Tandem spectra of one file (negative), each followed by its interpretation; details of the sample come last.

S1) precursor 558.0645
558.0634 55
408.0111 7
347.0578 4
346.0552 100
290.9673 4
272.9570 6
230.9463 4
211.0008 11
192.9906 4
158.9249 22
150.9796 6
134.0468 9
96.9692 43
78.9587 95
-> Marker ions: 134.0468 deprotonated adenine, 96.9692 dihydrogen phosphate, 78.9587 metaphosphate. [M-H]-, C15H23N5O14P2, Nc1ncnc2c1ncn2C1OC(COP(=O)(O)OP(=O)(O)OCC2OC(O)C(O)C2O)C(O)C1O, Adenosine 5'-diphosphoribose [level 2] Ambiguous: Nc1ncnc2c1ncn2C1OC(COP(=O)(O)OP(=O)(O)OCC(O)C(O)C(O)C=O)C(O)C1O fits too. Retention time: 6.1 min. Energy setting: 35.

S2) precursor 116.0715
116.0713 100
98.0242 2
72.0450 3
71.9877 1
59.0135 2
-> Assigned ions: 72.0450 C3H6NO-, 59.0135 C2H3O2-. Ion formula C5H10NO2-; adduct and structure open. Confidence 0.98. Retention time: 5.6 min. Energy setting: 35.

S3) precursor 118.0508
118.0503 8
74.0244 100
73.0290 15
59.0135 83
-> Assigned ions: 74.0244 C2H4NO2-, 73.0290 C3H5O2-, 59.0135 C2H3O2-. Ion C4H8NO3-, likely [M-H]- of C4H9NO3; structure open. Confidence 0.93. Retention time: 6.2 min. Energy setting: 35.
Structure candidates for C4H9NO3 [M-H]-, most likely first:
- N-hydroxy-N-(1-hydroxyethyl)acetamide, CC(=O)N(O)C(C)O (0.06)
- N,3-dihydroxybutanamide, CC(O)CC(=O)NO (0.05)
- 3-nitro-2-butanol, CC(O)C(C)[N+](=O)[O-] (0.03)
- other (0.86)

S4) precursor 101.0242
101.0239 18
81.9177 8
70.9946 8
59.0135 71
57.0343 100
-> Ion formula C4H5O3-; adduct and structure open. Confidence 0.91. Retention time: 5.9 min. Energy setting: 35.

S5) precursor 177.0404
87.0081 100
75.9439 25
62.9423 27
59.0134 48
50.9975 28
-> Fragment formulas: 87.0081 C3H3O3-, 59.0134 C2H3O2-. Ion formula C6H9O6-; adduct and structure open. Confidence 1.00. Retention time: 5.4 min. Energy setting: 35.

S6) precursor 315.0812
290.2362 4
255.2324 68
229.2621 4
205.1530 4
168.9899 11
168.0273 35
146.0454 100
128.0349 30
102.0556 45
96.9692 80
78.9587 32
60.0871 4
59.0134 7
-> Ion formula C10H16N2NaO8-; adduct and structure open. This ion alone may not settle the call. Confidence 0.95. Retention time: 6.1 min. Energy setting: 35.

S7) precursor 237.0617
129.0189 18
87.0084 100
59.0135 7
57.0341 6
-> Fragment formulas: 129.0189 C5H5O4-, 87.0084 C3H3O3-, 59.0135 C2H3O2-. Ion formula C8H13O8-; adduct and structure open. Confidence 1.00. Retention time: 5.8 min. Energy setting: 35.

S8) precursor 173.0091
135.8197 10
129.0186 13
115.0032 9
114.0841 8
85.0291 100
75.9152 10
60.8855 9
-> Fragment formulas: 129.0186 C5H5O4-, 115.0032 C4H3O4-, 85.0291 C4H5O2-. Ion formula C6H5O6-; adduct and structure open. Class: Carboxylic acids and derivatives. Confidence 1.00. Retention time: 6.0 min. Energy setting: 35.

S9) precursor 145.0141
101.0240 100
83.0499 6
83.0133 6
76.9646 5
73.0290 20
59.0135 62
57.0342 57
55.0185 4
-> Ion C5H5O5-, likely [M-H]- of C5H6O5; structure open. Confidence 0.98. Retention time: 5.8 min. Energy setting: 35.
Structure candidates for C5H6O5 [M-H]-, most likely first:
- Alpha-ketoglutaric acid, O=C(O)CCC(=O)C(=O)O (0.50)
- Acetonedicarboxylic acid, O=C(O)CC(=O)CC(=O)O (0.20)
- other (0.30)

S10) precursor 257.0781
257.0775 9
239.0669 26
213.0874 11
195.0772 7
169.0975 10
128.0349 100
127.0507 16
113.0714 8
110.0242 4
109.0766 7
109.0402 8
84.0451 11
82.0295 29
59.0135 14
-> Assigned ions: 239.0669 C10H11N2O5-, 128.0349 C5H6NO3-, 82.0295 C4H4NO-. Ion formula C10H13N2O6-; adduct and structure open. Class: Carboxylic acids and derivatives. Confidence 1.00. Retention time: 5.9 min. Energy setting: 35.

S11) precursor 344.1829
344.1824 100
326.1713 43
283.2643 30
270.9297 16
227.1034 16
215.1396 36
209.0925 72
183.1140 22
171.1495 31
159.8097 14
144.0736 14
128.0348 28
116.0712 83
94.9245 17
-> Fragment formulas: 326.1713 C15H24N3O5-, 215.1396 C10H19N2O3-, 209.0925 C10H13N2O3-, 171.1495 C9H19N2O-, 128.0348 C5H6NO3-, 116.0712 C5H10NO2-. Ion C15H26N3O6-, likely [M-H]- of C15H27N3O6; structure open. Confidence 0.97. Retention time: 5.6 min. Energy setting: 35.
Structure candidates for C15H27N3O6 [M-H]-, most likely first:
- Glu-Val-Val, CC(C)C(NC(=O)C(NC(=O)C(N)CCC(=O)O)C(C)C)C(=O)O (0.40)
- other (0.60)

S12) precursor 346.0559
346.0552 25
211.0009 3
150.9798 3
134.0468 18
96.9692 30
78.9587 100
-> Fragment formulas: 134.0468 C5H4N5-, 96.9692 H2O4P-, 78.9587 O3P-. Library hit: adenosine 5'-monophosphate; C10H14N5O7P; [M-H]-; OP(=O)(O)OCC1OC(n2cnc3c(N)ncnc32)C(O)C1O. Alternative with the same formula: 3'-AMP (Nc1ncnc2c1ncn2C1OC(CO)C(OP(=O)(O)O)C1O). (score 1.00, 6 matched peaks). Retention time: 6.2 min. Energy setting: 35.

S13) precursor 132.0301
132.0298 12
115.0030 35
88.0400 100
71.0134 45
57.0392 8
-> Fragment formulas: 88.0400 C3H6NO2-, 71.0134 C3H3O2-. Aspartic acid, NC(CC(=O)O)C(=O)O; C4H7NO4, [M-H]-. No standard was run. Confidence 0.97. Retention time: 6.2 min. Energy setting: 35.
Structure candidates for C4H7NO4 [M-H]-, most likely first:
- Aspartic acid, NC(CC(=O)O)C(=O)O (0.97)
- other (0.03)

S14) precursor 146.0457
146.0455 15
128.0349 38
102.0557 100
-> Fragments: 128.0349 C5H6NO3-, 102.0557 C4H8NO2-. Ion formula C5H8NO4-; adduct and structure open. Confidence 1.00. Retention time: 6.1 min. Energy setting: 35.

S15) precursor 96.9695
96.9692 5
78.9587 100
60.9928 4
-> Ion formula H2O4P-; adduct and structure open. Possibly formed in the source. Confidence 0.96. Retention time: 6.3 min. Energy setting: 35.

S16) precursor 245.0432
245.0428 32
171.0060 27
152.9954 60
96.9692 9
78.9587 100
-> Main product ions: 152.9954 C3H6O5P-, 78.9587 O3P-. Ion formula C6H14O8P-; adduct and structure open. Confidence 1.00. Retention time: 5.5 min. Energy setting: 35.

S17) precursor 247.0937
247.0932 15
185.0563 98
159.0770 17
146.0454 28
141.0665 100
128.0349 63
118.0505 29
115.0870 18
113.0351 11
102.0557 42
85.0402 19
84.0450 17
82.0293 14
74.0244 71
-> Assigned ions: 185.0563 C7H9N2O4-, 141.0665 C6H9N2O2-, 128.0349 C5H6NO3-, 118.0505 C4H8NO3-, 102.0557 C4H8NO2-, 74.0244 C2H4NO2-. Ion C9H15N2O6-, likely [M-H]- of C9H16N2O6; structure open. Confidence 0.98. Retention time: 6.1 min. Energy setting: 35.
Structure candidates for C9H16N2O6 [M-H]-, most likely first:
- Thr-Glu, CC(O)C(N)C(=O)NC(CCC(=O)O)C(=O)O (0.18)
- Glu-Thr, CC(O)C(NC(=O)C(N)CCC(=O)O)C(=O)O (0.12)
- other (0.70)

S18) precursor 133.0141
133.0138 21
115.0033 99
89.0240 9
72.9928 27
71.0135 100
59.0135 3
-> Fragment formulas: 115.0033 C4H3O4-, 72.9928 C2HO3-, 71.0135 C3H3O2-. Ion formula C4H5O5-; adduct and structure open. Confidence 1.00. Retention time: 6.1 min. Energy setting: 35.

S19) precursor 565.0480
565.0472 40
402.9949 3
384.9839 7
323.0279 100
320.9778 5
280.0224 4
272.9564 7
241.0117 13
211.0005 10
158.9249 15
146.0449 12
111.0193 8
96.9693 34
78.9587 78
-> Diagnostic: 96.9693 dihydrogen phosphate, 78.9587 metaphosphate. Uridine diphosphate glucose, C15H24N2O17P2, [M-H]-, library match (level 2). SMILES O=c1nc(O)ccn1C1OC(COP(=O)(O)OP(=O)(O)OC2OC(CO)C(O)C(O)C2O)C(O)C1O A positional isomer or stereoisomer could give the same spectrum. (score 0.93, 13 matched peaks). Retention time: 6.2 min. Energy setting: 35.

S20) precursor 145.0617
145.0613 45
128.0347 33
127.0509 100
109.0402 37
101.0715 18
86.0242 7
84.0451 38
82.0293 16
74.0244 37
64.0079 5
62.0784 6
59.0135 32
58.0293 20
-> The precursor loses H2O (water) to 127.0509. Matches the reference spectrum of Glutamine. Formula C5H10N2O3, ion [M-H]-, structure N=C(O)CCC(N)C(=O)O. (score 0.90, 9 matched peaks). Retention time: 6.3 min. Energy setting: 35.

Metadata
Organism: Vibrio cholerae
MS platform: Thermo Fusion Orbitrap
Study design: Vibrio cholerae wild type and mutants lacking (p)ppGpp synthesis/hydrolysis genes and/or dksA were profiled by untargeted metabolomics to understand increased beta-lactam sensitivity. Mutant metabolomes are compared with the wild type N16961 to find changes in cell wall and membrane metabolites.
Run details: strain: N16961 background; material: bacterial cells; method: hilic neg; factor: mutanat; sample source: Bacterial origin
Data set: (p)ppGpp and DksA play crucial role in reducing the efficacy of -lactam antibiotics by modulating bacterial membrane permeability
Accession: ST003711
